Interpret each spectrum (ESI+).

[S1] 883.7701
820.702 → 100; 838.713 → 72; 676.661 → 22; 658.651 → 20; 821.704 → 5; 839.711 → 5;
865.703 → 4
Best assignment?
No confident match or formula. tR 20.4 min.

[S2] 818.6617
818.669 → 100 <C46H93NO8P+ (precursor)>; 184.073 → 14 <C5H15NO4P+>; 639.620 → 12; 621.609 → 6; 638.616 → 4; 633.581 → 3 <C41H77O4+>;
396.356 → 2; 185.077 → 2; 620.607 → 2; 397.359 → 1; 395.352 → 1 <C25H47O3+>; 637.612 → 1 <C41H81O4+>;
186.078 → 1; 619.603 → 1 <C41H79O3+>; 611.596 → 1
Annotation?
Fragments are those of a phosphatidylcholine. Mass fits PC 38:0, C46H92NO8P, as [M+H]+. tR 20.5 min.

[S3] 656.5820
439.378 → 100 <C27H51O4+>; 656.576 → 75 <C39H78NO6+ (precursor)>; 411.346 → 23 <C25H47O4+>; 322.307 → 8; 520.527 → 8; 467.413 → 8 <C29H55O4+>;
426.381 → 6; 371.691 → 6; 257.767 → 6; 78.003 → 5
Best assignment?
triacylglycerol; TG 36:0; C39H74O6; [M+NH4]+. tR 20.5 min.

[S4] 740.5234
282.279 → 100 <C18H36NO+>; 283.283 → 77; 362.277 → 73; 361.274 → 53 <C23H37O3+>; 723.610 → 5; 535.706 → 4;
186.965 → 3; 171.005 → 3; 357.935 → 3; 149.925 → 3; 62.961 → 3
Annotation?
C41H75NO8P+; most likely C41H74NO8P as [M+H]+. No structure assigned. Class: Glycerophospholipids. tR 20.5 min.
Candidates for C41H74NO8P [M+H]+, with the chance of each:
  CCCCCC=CCC=CCC=CCC=CCCCC(=O)OCC(O)COP(=O)(O)OCCNC(=O)CCCCCCCCCCCCCCC, p=30%
  CCCCCC=CCC=CCC=CCC=CCCCC(=O)OC(CO)COP(=O)(O)OCCNC(=O)CCCCCCCCCCCCCCC (in silico), p=4%
  CCCCCC=CCC=CCC=CCC=CCCCC(=O)OC(CO)COP(=O)(O)OC(CN)C(=O)CCCCCCCCCCCCCCC, p=3%
  something else, p=63%

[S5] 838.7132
820.703 → 100 <C50H94NO7+ (loss of H2O)>; 658.650 → 43 <C44H84NO2+>; 676.661 → 15 <C44H86NO3+>; 838.711 → 15 <C50H96NO8+ (precursor)>; 640.639 → 4
What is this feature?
C50H96NO8+; most likely C50H95NO8 as [M+H]+. No structure assigned. Class: Sphingolipids. tR 20.4 min.

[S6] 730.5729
730.575 → 100 <C41H81NO7P+ (precursor)>; 392.293 → 40; 339.290 → 25 <C21H39O3+>; 589.557 → 19 <C39H73O3+>; 364.261 → 18; 367.320 → 11 <C23H43O3+>;
723.747 → 2; 392.340 → 2; 462.295 → 2 <C23H45NO6P+>; 712.570 → 2; 390.279 → 1; 490.331 → 1;
245.792 → 1; 642.619 → 1
Which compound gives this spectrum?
C41H81NO7P+; most likely C41H80NO7P as [M+H]+. No structure assigned. Class: Glycerophospholipids. tR 20.4 min.

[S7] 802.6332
662.617 → 100 <C39H85NO4P+>; 184.073 → 34 <C5H15NO4P+>; 641.654 → 8; 661.613 → 6 <C43H81O4+>; 640.652 → 3
Annotation?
Composition C45H89NO8P+; not identified further. Class: Glycerophospholipids. tR 20.4 min.

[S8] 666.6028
648.630 → 100; 339.290 → 21 <C21H39O3+>; 367.321 → 21 <C23H43O3+>; 631.567 → 17 <C41H75O4+ (loss of H2O + NH3)>; 630.619 → 7; 666.604 → 4 <C41H80NO5+ (precursor)>
What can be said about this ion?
Lipid: DG 18:1_20:1 (C41H76O5, [M+NH4]+). tR 20.3 min.

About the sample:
Sample origin: Mus musculus
Mass spectrometer: Q Exactive
Material: whole brain
Genotype: wild type
Extract: chloroform lipid extract, 3x diluted
Data set: MetaboLights MTBLS378 - GNPS FDR-controlled metabolite annotation for high-resolution imaging mass spectrometry imaging MS (LC-MS assay)
